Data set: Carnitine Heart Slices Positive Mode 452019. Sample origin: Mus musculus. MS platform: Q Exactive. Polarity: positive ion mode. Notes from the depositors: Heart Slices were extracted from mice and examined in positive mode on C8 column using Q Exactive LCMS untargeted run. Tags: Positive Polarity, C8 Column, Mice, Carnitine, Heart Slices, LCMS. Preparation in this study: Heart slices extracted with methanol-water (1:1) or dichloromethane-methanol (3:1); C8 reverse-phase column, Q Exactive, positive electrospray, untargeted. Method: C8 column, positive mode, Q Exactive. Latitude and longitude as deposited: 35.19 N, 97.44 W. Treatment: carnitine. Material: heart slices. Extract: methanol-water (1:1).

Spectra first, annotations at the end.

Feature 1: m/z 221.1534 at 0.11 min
55.0550:21[C4H7+] 57.0706:30[C4H9+] 67.0549:75[C5H7+] 69.0706:42[C5H9+] 73.0474:93 79.0548:42[C6H7+] 81.0339:12[C5H5O+] 81.0704:100[C6H9+] 83.0496:13[C5H7O+] 83.0859:25[C6H11+] 91.0539:16[C7H7+] 91.0578:38 93.0702:49[C7H9+] 95.0495:17[C6H7O+] 95.0859:98[C7H11+] 105.0700:29[C8H9+] 107.0495:12[C7H7O+] 107.0858:34[C8H11+] 109.0649:17[C7H9O+] 109.1015:52[C8H13+] 111.0804:11[C7H11O+] 117.0702:14[C9H9+] 119.0857:25[C9H11+] 121.0650:15[C8H9O+] 121.1014:30[C9H13+] 123.1170:17[C9H15+ loss of C5H6O2] 131.0854:13[C10H11+ loss of C4H10O2] 133.1011:17[C10H13+ loss of C4H8O2] 135.1169:20[C10H15+ loss of C4H6O2] 147.1168:12[C11H15+ loss of C3H6O2] 149.1323:13[C11H17+ loss of C3H4O2] 161.0960:12[C11H13O+ loss of C3H8O] 175.1481:12[C13H19+ loss of CH2O2] 219.1738:14 219.2107:17 221.1531:25[C14H21O2+ (precursor)]
Feature 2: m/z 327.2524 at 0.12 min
55.0550:41[C4H7+] 56.0585:7 57.0342:11[C3H5O+] 57.0706:100[C4H9+] 60.0451:8 62.0606:9 67.0548:57[C5H7+] 68.0582:9 69.0705:49[C5H9+] 71.0498:11[C4H7O+] 71.0863:49[C5H11+] 72.0814:35 79.0548:33[C6H7+] 81.0705:84[C6H9+] 83.0861:48[C6H11+] 85.0651:8[C5H9O+] 85.1018:29[C6H13+] 91.0545:22[C7H7+] 93.0702:44[C7H9+] 95.0860:97[C7H11+] 97.1015:30[C7H13+] 105.0702:32[C8H9+] 107.0859:13[C8H11+] 109.1014:50[C8H13+] 111.1168:13[C8H15+] 119.0853:24[C9H11+] 121.1013:24[C9H13+] 123.1171:23[C9H15+] 131.0856:8[C10H11+] 133.1014:12[C10H13+] 135.1169:30[C10H15+] 157.1002:7 161.1329:8[C12H17+] 217.1939:8 283.2628:8[C18H35O2+ loss of CO2] 327.2560:22[C19H35O4+ (precursor)]
Feature 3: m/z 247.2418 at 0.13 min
55.0187:9 55.0550:42[C4H7+] 57.0706:33[C4H9+] 67.0549:74[C5H7+] 69.0705:47[C5H9+] 71.0864:9[C5H11+] 79.0547:59[C6H7+] 81.0704:100[C6H9+] 83.0860:26[C6H11+] 91.0547:53[C7H7+] 93.0703:67[C7H9+] 95.0495:12 95.0860:99[C7H11+] 105.0703:47[C8H9+] 107.0498:9 107.0859:61[C8H11+] 109.1017:45[C8H13+] 117.0696:12 119.0856:34[C9H11+] 121.1012:77[C9H13+] 123.1166:11[C9H15+] 129.0696:11 131.0851:21 133.0646:9 133.1010:29[C10H13+] 135.1169:61[C10H15+] 145.1011:13 147.0803:10 147.1170:10[C11H15+] 149.1322:29[C11H17+ loss of C7H14] 163.1482:13[C12H19+ loss of C6H12] 187.1469:8 189.1634:10[C14H21+ loss of C4H10] 231.1732:9 245.2262:33 247.2418:87[C18H31+ (precursor)]
Feature 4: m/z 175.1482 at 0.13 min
55.0185:17 55.0549:18[C4H7+] 57.0342:16 57.0706:13[C4H9+] 61.0113:6 67.0549:47[C5H7+] 69.0705:33[C5H9+] 79.0547:42[C6H7+ loss of C7H12] 81.0340:8 81.0704:53[C6H9+ loss of C7H10] 88.0220:19 91.0546:100[C7H7+ loss of C6H12] 93.0703:43[C7H9+ loss of C6H10] 95.0858:51[C7H11+ loss of C6H8] 103.0545:7[C8H7+ loss of C5H12] 105.0703:64[C8H9+ loss of C5H10] 107.0494:16 107.0858:32[C8H11+ loss of C5H8] 109.1013:14[C8H13+ loss of C5H6] 117.0698:29[C9H9+ loss of C4H10] 118.0653:7 119.0858:64[C9H11+ loss of C4H8] 121.0650:13 121.1013:28[C9H13+ loss of C4H6] 129.0698:23 130.0648:15 131.0855:55[C10H11+ loss of C3H8] 133.0649:17 133.1014:49[C10H13+ loss of C3H6] 135.1170:7[C10H15+ loss of C3H4] 145.1009:7[C11H13+ loss of C2H6] 146.0600:16 147.0800:8 147.1170:16[C11H15+ loss of C2H4] 173.1321:16 175.1483:60[C13H19+ (precursor)]
Feature 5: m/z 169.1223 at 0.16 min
55.0186:15[C3H3O+] 55.0550:69[C4H7+] 57.0342:26[C3H5O+] 57.0706:26[C4H9+] 67.0549:79[C5H7+] 69.0340:12[C4H5O+] 69.0705:63[C5H9+] 71.0133:15[C3H3O2+ loss of C7H14] 71.0498:31[C4H7O+ loss of C6H10O] 71.0862:15[C5H11+ loss of C5H6O2] 72.0450:69 79.0547:42[C6H7+ loss of C4H10O2] 81.0341:15[C5H5O+ loss of C5H12O] 81.0704:100[C6H9+ loss of C4H8O2] 83.0496:32[C5H7O+ loss of C5H10O] 83.0860:40[C6H11+ loss of C4H6O2] 85.0289:20[C4H5O2+ loss of C6H12] 85.0652:15[C5H9O+ loss of C5H8O] 89.0713:42 91.0547:17[C7H7+ loss of C3H10O2] 92.0499:56 93.0577:48 93.0702:31[C7H9+ loss of C3H8O2] 95.0496:21[C6H7O+ loss of C4H10O] 95.0859:70[C7H11+ loss of C3H6O2] 97.0651:26[C6H9O+ loss of C4H8O] 97.1014:13[C7H13+ loss of C3H4O2] 105.0701:20[C8H9+ loss of C2H8O2] 107.0859:33[C8H11+ loss of C2H6O2] 109.0650:22[C7H9O+ loss of C3H8O] 109.1014:33[C8H13+ loss of C2H4O2] 114.0663:12 123.0805:20[C8H11O+ loss of C2H6O] 123.1169:15[C9H15+ loss of CH2O2] 125.0961:15[C8H13O+ loss of C2H4O] 169.1215:14[C10H17O2+ (precursor)]
Feature 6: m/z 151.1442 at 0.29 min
56.0502:19[C3H6N+ loss of C3H13NO2] 58.0658:5[C3H8N+ loss of C3H11NO2] 59.0736:6 61.0113:10 76.0762:100[C3H10NO+ loss of C3H9NO] 77.0795:4 82.0142:3 102.0552:5 104.0531:16 110.0089:3 128.0193:5 133.0318:10
Feature 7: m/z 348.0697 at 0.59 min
70.0658:10[C4H8N+] 81.0340:12[C5H5O+] 84.0448:7[C4H6NO+] 84.0813:13[C5H10N+] 86.0969:9[C5H12N+] 126.0221:5 136.0618:100[C5H6N5+] 137.0652:6 148.0040:8 152.0564:10 164.9298:10 169.9861:10 181.9801:6 199.9900:3 330.0805:14
Feature 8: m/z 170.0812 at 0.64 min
55.0550:16[C4H7+] 56.9655:10 67.0548:13[C5H7+] 69.0705:8[C5H9+] 70.0657:53[C4H8N+] 71.0498:8[C4H7O+ loss of C4H5NO2] 72.0450:29[C3H6NO+ loss of C5H6O2] 79.0548:17[C6H7+ loss of C2H5NO3] 81.0704:18[C6H9+ loss of C2H3NO3] 83.0861:13[C6H11+ loss of C2HNO3] 88.9530:8 89.0714:26 89.9403:13 92.0499:13[C6H6N+ loss of C2H6O3] 93.0578:16[C6H7N+•] 93.0702:8[C7H9+ loss of CH3NO3] 95.0495:9[C6H7O+ loss of C2H5NO2] 95.0859:14[C7H11+ loss of CHNO3] 96.0811:26[C6H10N+ loss of C2H2O3] 106.0653:12[C7H8N+ loss of CH2O2 + H2O] 109.0652:9[C7H9O+ loss of CH3NO2] 111.0442:7[C6H7O2+ loss of C2H5NO] 114.0915:8[C6H12NO+ loss of C2O2] 120.0809:19 121.0844:8 122.0879:12 123.0806:9 124.0758:55[C7H10NO+ loss of CH2O2] 128.9509:31 130.9665:17 130.9816:11 142.0862:26[C7H12NO2+ loss of CO] 144.9974:10 146.9934:8 148.9770:14 170.0811:100[C8H12NO3+ (precursor)]
Feature 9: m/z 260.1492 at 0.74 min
56.9656:22 67.0547:16[C5H7+] 69.0341:12[C4H5O+] 69.0704:15[C5H9+] 70.0656:20[C4H8N+] 72.0813:14[C4H10N+] 79.0547:12[C6H7+] 81.0339:12[C5H5O+] 81.0703:16[C6H9+] 83.0496:15[C5H7O+] 84.0450:26[C4H6NO+] 84.0813:96[C5H10N+] 85.0289:50[C4H5O2+] 86.0969:67[C5H12N+] 88.0397:28[C3H6NO2+] 93.0702:14[C7H9+] 98.9845:57 104.1073:80[C5H14NO+] 109.0285:12[C6H5O2+] 111.0440:11[C6H7O2+] 124.9999:24 127.0390:12[C6H7O3+] 128.0708:35[C6H10NO2+] 130.0861:24[C6H12NO2+] 132.1019:18[C6H14NO2+] 140.0707:49[C7H10NO2+] 181.9788:14 196.1334:29[C11H18NO2+ loss of CH2O2 + H2O] 196.1695:20 214.1436:100[C11H20NO3+ loss of CH2O2] 215.1466:12 236.9408:30 238.9353:25 243.1336:14 258.1093:16 260.1484:74[C12H22NO5+ (precursor)]
Feature 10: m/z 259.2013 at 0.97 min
55.0549:5[C4H7+] 56.0501:5[C3H6N+] 57.0705:6[C4H9+] 60.0815:9[C3H10N+] 69.0705:5[C5H9+] 70.0657:4[C4H8N+] 79.0546:4[C6H7+] 81.0704:4[C6H9+] 84.0449:19[C4H6NO+] 84.0812:81[C5H10N+] 84.9601:7 86.0969:52[C5H12N+] 88.0398:4[C3H6NO2+] 95.0859:7[C7H11+] 98.9844:10 104.1073:100[C5H14NO+] 105.0700:6[C8H9+] 105.1108:5 124.9998:23 130.0863:28[C6H12NO2+] 132.1019:16[C6H14NO2+] 184.0735:10 196.1694:20[C12H22NO+ loss of CH5NO2] 214.1435:11[C11H20NO3+ loss of C2H7N] 234.9512:17 236.9412:6 240.0535:6 242.1742:5 257.2661:5 259.2012:33[C13H27N2O3+ (precursor)]
Feature 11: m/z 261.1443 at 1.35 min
56.9656:5 67.0548:7 69.0340:4 69.0704:5 71.0497:6 79.0548:5 81.0705:10 84.0448:65[C4H6NO+] 84.0812:8 84.9602:7 85.0287:6 86.0605:4[C4H8NO+] 86.0969:100[C5H12N+] 87.1001:5 91.0546:6 93.0700:6 95.0859:8 98.9846:7 105.0700:6 109.1013:4 130.0501:13[C5H8NO3+] 132.1019:61[C6H14NO2+] 142.0502:5[C6H8NO3+] 145.0857:6 197.9513:4 198.1128:12[C10H16NO3+ loss of CH5NO2] 212.0229:6 223.9698:5 237.9079:5 238.9341:8 240.0176:14 244.1173:11
Feature 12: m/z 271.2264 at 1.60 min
55.0549:44[C4H7+] 56.9655:20 57.0342:18[C3H5O+] 57.0706:63[C4H9+] 67.0548:53[C5H7+] 69.0705:57[C5H9+] 70.0657:10 71.0497:30[C4H7O+] 71.0861:32[C5H11+] 72.0814:9 79.0548:28[C6H7+] 81.0703:100[C6H9+] 83.0859:39[C6H11+] 84.9601:38 85.1016:17[C6H13+] 91.0547:19[C7H7+] 93.0703:32[C7H9+] 95.0858:92[C7H11+] 97.0650:25[C6H9O+] 97.1015:32[C7H13+] 105.0703:21[C8H9+] 107.0858:20[C8H11+] 109.1013:42[C8H13+] 111.1169:16[C8H15+] 119.0855:9[C9H11+] 121.1014:24[C9H13+] 123.1168:17[C9H15+] 135.1168:22[C10H15+] 140.0682:72 197.9517:50 217.1944:10 235.2048:16 239.9621:11 251.2005:30 269.2465:26 271.2265:28[C16H31O3+ (precursor)]
Feature 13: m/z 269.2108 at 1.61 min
55.0549:37[C4H7+] 56.9655:17 57.0342:14[C3H5O+] 57.0706:74[C4H9+] 67.0548:75[C5H7+] 69.0704:56[C5H9+] 71.0497:20[C4H7O+] 71.0861:47[C5H11+] 79.0546:34[C6H7+] 81.0703:71[C6H9+] 83.0495:17[C5H7O+] 83.0860:47[C6H11+] 84.9600:22 85.0650:17[C5H9O+] 85.1015:16[C6H13+] 91.0544:20[C7H7+] 93.0699:43[C7H9+] 95.0859:100[C7H11+] 97.0650:16[C6H9O+] 97.1015:27[C7H13+] 107.0857:21[C8H11+] 109.1014:34[C8H13+] 113.0962:14[C7H13O+] 119.0857:16[C9H11+] 121.1011:34[C9H13+] 133.1013:14[C10H13+] 135.1169:26[C10H15+] 136.0614:64 137.0457:76 140.0682:28 188.8957:17 197.9514:17 216.8906:23 244.8846:24 251.2001:58[C16H27O2+ loss of H2O] 269.2124:13[C16H29O3+ (precursor)]
Feature 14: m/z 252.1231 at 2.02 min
55.0549:16[C4H7+] 57.0705:14[C4H9+] 67.0548:31[C5H7+] 69.0705:30[C5H9+] 70.0658:34[C4H8N+] 71.0861:10[C5H11+] 72.0813:15[C4H10N+] 79.0547:22[C6H7+] 81.0340:13[C5H5O+] 81.0704:43[C6H9+] 83.0860:16[C6H11+] 84.0813:24[C5H10N+] 86.0971:11[C5H12N+] 91.0547:20[C7H7+] 93.0703:14[C7H9+] 95.0494:10[C6H7O+] 95.0859:40[C7H11+] 97.0649:18[C6H9O+] 105.0701:25[C8H9+] 107.0491:12[C7H7O+] 109.1013:22[C8H13+] 119.0732:23[C8H9N+•] 119.0852:12[C9H11+] 120.0816:18[C8H10N+] 129.0702:15[C10H9+] 135.0801:13[C9H11O+] 137.0458:98 146.0601:10[C9H8NO+] 146.0963:98[C10H12N+] 147.0998:10 192.1015:28[C11H14NO2+ loss of C2H4O2] 200.9183:13 206.1173:100[C12H16NO2+ loss of CH2O2] 207.1201:15 228.9130:13 252.1220:43[C13H18NO4+ (precursor)]
Feature 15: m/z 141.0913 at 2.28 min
55.0186:4 55.0550:11[C4H7+ loss of C4H6O2] 56.9429:8 56.9654:4 60.0451:7 67.0548:14[C5H7+ loss of C3H6O2] 69.0704:4 71.0134:5[C3H3O2+ loss of C5H10] 71.0497:5[C4H7O+ loss of C4H6O] 72.9376:7 74.0970:10 79.0548:19[C6H7+ loss of C2H6O2] 80.9454:5 81.0704:100[C6H9+ loss of C2H4O2] 82.0736:8 83.0495:5[C5H7O+ loss of C3H6O] 83.0859:4[C6H11+ loss of C2H2O2] 95.0859:9[C7H11+ loss of CH2O2] 97.0652:5[C6H9O+ loss of C2H4O] 99.0807:7[C6H11O+ loss of C2H2O] 109.0647:4 113.9638:12 114.0663:5 116.9658:7 120.0235:5 141.0905:3[C8H13O2+ (precursor)]
Feature 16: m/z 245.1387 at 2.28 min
55.0186:7[C3H3O+] 55.0550:68[C4H7+] 57.0342:26[C3H5O+] 59.0498:5[C3H7O+] 67.0548:26[C5H7+] 69.0341:9[C4H5O+] 69.0704:13[C5H9+] 72.0814:4 79.0547:21[C6H7+] 81.0340:5[C5H5O+] 81.0704:19[C6H9+] 83.0495:8[C5H7O+] 83.0860:42[C6H11+] 85.0288:6[C4H5O2+] 86.0968:5 91.0546:9[C7H7+] 93.0702:10[C7H9+] 95.0858:7[C7H11+] 97.1015:89[C7H13+] 98.1048:6 105.0701:6[C8H9+] 107.0858:24[C8H11+] 109.1017:4[C8H13+] 111.0807:5[C7H11O+] 112.0508:4 117.0699:6[C9H9+] 123.0805:8[C8H11O+] 125.0961:71[C8H13O+] 126.0995:6 135.0804:9[C9H11O+] 153.0910:6[C9H13O2+ loss of C3H8O3] 171.1014:32[C9H15O3+ loss of C3H6O2] 189.1120:56[C9H17O4+ loss of C3H4O] 190.1154:5 227.1273:19[C12H19O4+ loss of H2O] 245.1379:100[C12H21O5+ (precursor)]
Feature 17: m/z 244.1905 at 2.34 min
55.0549:4[C4H7+] 69.0704:7[C5H9+] 86.0968:11[C5H12N+] 95.0858:6[C7H11+] 130.1226:5 142.1225:9 156.1381:3[C9H18NO+ loss of C4H8O2] 180.1744:3 198.1851:100[C12H24NO+ loss of CH2O2] 199.1885:13 244.1902:25[C13H26NO3+ (precursor)]
Feature 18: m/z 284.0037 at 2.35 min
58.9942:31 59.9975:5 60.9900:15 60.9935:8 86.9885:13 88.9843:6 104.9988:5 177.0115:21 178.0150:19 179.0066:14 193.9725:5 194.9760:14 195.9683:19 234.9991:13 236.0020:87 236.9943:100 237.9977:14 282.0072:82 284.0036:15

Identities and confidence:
1 (221.1534): Composition C14H21O2+; not identified further. Confidence 0.98.
2 (327.2524): Composition C19H35O4+; not identified further. Confidence 1.00.
3 (247.2418): Composition C18H31+; not identified further. Confidence 0.99.
4 (175.1482): Composition C13H19+; not identified further. Confidence 0.95.
5 (169.1223): Composition C10H17O2+; not identified further.
6 (151.1442): Composition C6H19N2O2+; not identified further.
7 (348.0697): [M+H]+ of C10H14N5O7P: adenosine 5'-monophosphate, Nc1ncnc2c1ncn2C1OC(COP(=O)(O)O)C(O)C1O, or an isomer much like it. Confidence 0.93.
Candidates for C10H14N5O7P [M+H]+, with the chance of each: 2'-Adenylic acid, Nc1ncnc2c1ncn2C1OC(CO)C(O)C1OP(=O)(O)O 0.30; adenosine 5'-monophosphate, Nc1ncnc2c1ncn2C1OC(COP(=O)(O)O)C(O)C1O 0.17; 3'-AMP, Nc1ncnc2c1ncn2C1OC(CO)C(OP(=O)(O)O)C1O 0.15; Nc1ncnc2c1ncn2C1(O)OCC(OCP(=O)(O)O)C1O 0.05; not listed 0.33
8 (170.0812): Composition C8H12NO3+; not identified further. Confidence 0.94.
9 (260.1492): Best ion formula, uncertain: C12H22NO5+. Confidence 0.65.
10 (259.2013): C13H27N2O3+; most likely C13H23NO3 as [M+NH4]+. No structure assigned. Confidence 0.74.
11 (261.1443): Level 3: C11H20N2O5 | [M+H]+ | gamma-Glutamylleucine or isomer | CC(C)CC(NC(=O)CCC(N)C(=O)O)C(=O)O
12 (271.2264): Composition C16H31O3+; not identified further. Confidence 0.99.
13 (269.2108): Composition C16H29O3+; not identified further. Confidence 0.97.
14 (252.1231): C13H18NO4+; most likely C13H17NO4 as [M+H]+. No structure assigned. Likely class: Carboxylic acids and derivatives. Confidence 0.91.
Candidates for C13H17NO4 [M+H]+, with the chance of each: 1-methyl hydrogen 3-phenyl-2(s),2'(s)-iminodipropionate, COC(=O)C(Cc1ccccc1)NC(C)C(=O)O 0.04; COC(=O)C(C)NC(Cc1ccccc1)C(=O)O (in silico) 0.04; CC(CC(=O)O)NC(Cc1ccccc1)C(=O)O (in silico) 0.04; not listed 0.88
15 (141.0913): Composition C8H13O2+; not identified further. Confidence 0.91.
16 (245.1387): Composition C12H21O5+; not identified further.
17 (244.1905): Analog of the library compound (CCC=CCCCNC(C(=O)O)C(C)C); mass difference +30.0106, +CH2O. (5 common, 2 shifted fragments) Formula C13H25NO3, [M+H]+. Treat the relationship as a lead only.
18 (284.0037): No annotation.
